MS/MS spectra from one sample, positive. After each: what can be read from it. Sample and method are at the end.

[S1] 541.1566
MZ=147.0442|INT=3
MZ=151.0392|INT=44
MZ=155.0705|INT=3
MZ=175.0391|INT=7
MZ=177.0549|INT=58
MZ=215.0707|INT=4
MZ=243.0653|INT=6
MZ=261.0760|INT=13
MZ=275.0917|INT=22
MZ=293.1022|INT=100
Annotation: Ion formula probably C24H29O14+. Estimated probability 0.77. It comes off at 13.5 min.
Peak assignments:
- 151.0392 C8H7O3+
- 175.0391 C10H7O3+
- 177.0549 C10H9O3+
- 243.0653 C14H11O4+
- 261.0760 C14H13O5+
- 275.0917 C15H15O5+
- 293.1022 C15H17O6+

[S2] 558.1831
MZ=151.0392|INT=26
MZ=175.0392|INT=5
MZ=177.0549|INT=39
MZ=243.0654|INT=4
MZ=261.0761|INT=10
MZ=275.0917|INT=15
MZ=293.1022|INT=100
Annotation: Ion C24H32NO14+, likely [M+NH4]+ of C24H28O14; structure open. Estimated probability 0.75. It comes off at 13.5 min.
Peak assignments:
- 151.0392 C8H7O3+
- 175.0392 C10H7O3+
- 177.0549 C10H9O3+
- 261.0761 C14H13O5+
- 275.0917 C15H15O5+
- 293.1022 C15H17O6+

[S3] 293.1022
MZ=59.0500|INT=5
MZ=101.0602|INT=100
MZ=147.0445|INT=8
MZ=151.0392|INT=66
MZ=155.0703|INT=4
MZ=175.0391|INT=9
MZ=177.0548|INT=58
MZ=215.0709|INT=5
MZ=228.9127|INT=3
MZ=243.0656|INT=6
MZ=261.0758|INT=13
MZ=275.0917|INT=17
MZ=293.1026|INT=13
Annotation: Composition C15H17O6+; not identified further. Estimated probability 1.00. Possibly an in-source product of S1. It comes off at 13.5 min.
Peak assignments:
- 59.0500 C3H7O+
- 101.0602 C5H9O2+
- 147.0445 C9H7O2+
- 151.0392 C8H7O3+
- 155.0703 C8H11O3+
- 175.0391 C10H7O3+
- 177.0548 C10H9O3+
- 215.0709 C13H11O3+ loss of C2H6O3
- 243.0656 C14H11O4+ loss of CH6O2
- 261.0758 C14H13O5+ loss of CH4O
- 275.0917 C15H15O5+ loss of H2O
- 293.1026 C15H17O6+ (precursor)

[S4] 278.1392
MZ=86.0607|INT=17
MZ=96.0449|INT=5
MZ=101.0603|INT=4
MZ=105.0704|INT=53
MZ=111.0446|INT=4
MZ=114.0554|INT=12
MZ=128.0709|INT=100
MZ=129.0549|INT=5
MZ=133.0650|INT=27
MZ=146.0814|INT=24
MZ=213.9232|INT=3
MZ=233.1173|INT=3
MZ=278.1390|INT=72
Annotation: Composition C15H20NO4+; not identified further. Estimated probability 1.00. It comes off at 13.7 min.
Peak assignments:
- 86.0607 C4H8NO+
- 96.0449 C5H6NO+
- 105.0704 C8H9+
- 114.0554 C5H8NO2+
- 128.0709 C6H10NO2+
- 129.0549 C6H9O3+
- 133.0650 C9H9O+
- 146.0814 C6H12NO3+
- 278.1390 C15H20NO4+ (precursor)

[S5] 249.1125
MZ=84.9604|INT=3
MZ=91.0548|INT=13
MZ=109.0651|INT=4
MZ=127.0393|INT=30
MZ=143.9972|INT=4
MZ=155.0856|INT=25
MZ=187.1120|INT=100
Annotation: Ion C14H17O4+, likely [M+H]+ of C14H16O4; structure open. Likely class: Kavalactones. Estimated probability 0.88. It comes off at 13.9 min.
Structure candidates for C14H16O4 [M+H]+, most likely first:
- COC1=CC(=O)OC(CC(O)c2ccccc2)C1, p=18%
- COC1=CC(=O)OC(CCc2ccccc2)C1O, p=15%
- not listed, p=67%
Peak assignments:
- 91.0548 C7H7+
- 127.0393 C6H7O3+
- 155.0856 C12H11+ loss of C2H6O4
- 187.1120 C13H15O+ loss of CH2O3

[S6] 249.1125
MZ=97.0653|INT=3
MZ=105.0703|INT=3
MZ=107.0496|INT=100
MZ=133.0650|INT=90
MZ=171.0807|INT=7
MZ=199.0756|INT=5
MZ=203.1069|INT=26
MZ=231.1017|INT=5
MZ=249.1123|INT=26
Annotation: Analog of Dihydrokavain (COC1=CC(=O)OC(CCc2ccccc2)C1); mass difference +15.9949, +O. So [M+H]+ of C14H16O4. Probably an extra oxygen (hydroxylated or oxidized form); the site is not known. The formula is firmer than the structure. It comes off at 14.2 min.
Peak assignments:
- 105.0703 C8H9+
- 107.0496 C7H7O+
- 133.0650 C9H9O+
- 171.0807 C12H11O+ loss of C2H6O3
- 199.0756 C13H11O2+ loss of CH6O2
- 203.1069 C13H15O2+ loss of CH2O2
- 231.1017 C14H15O3+ loss of H2O
- 249.1123 C14H17O4+ (precursor)

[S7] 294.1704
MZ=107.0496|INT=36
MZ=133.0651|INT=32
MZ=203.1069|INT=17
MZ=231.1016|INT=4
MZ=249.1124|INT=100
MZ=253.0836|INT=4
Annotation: Ion formula probably C16H24NO4+. Estimated probability 0.87. It comes off at 14.2 min.
Peak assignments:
- 107.0496 C7H7O+
- 133.0651 C9H9O+
- 203.1069 C13H15O2+ loss of C3H9NO2
- 249.1124 C14H17O4+ loss of C2H7N

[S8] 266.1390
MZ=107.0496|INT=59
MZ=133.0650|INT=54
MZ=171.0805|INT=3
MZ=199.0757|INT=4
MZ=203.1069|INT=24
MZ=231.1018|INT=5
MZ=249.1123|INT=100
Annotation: Ion C14H20NO4+, likely [M+NH4]+ of C14H16O4; structure open. Likely class: Kavalactones. Estimated probability 0.95. It comes off at 14.2 min.
Structure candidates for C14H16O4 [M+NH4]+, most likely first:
- p-Hydroxy-7,8-dihydrokavain, COC1=CC(=O)OC(CCc2ccc(O)cc2)C1, p=46%
- not listed, p=54%
Peak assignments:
- 107.0496 C7H7O+
- 133.0650 C9H9O+
- 203.1069 C13H15O2+ loss of CH5NO2
- 231.1018 C14H15O3+ loss of H2O + NH3
- 249.1123 C14H17O4+ loss of NH3

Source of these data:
Source: Piper methysticum
MS platform: Q Exactive
Strain: Honokane
Material: stem
Study: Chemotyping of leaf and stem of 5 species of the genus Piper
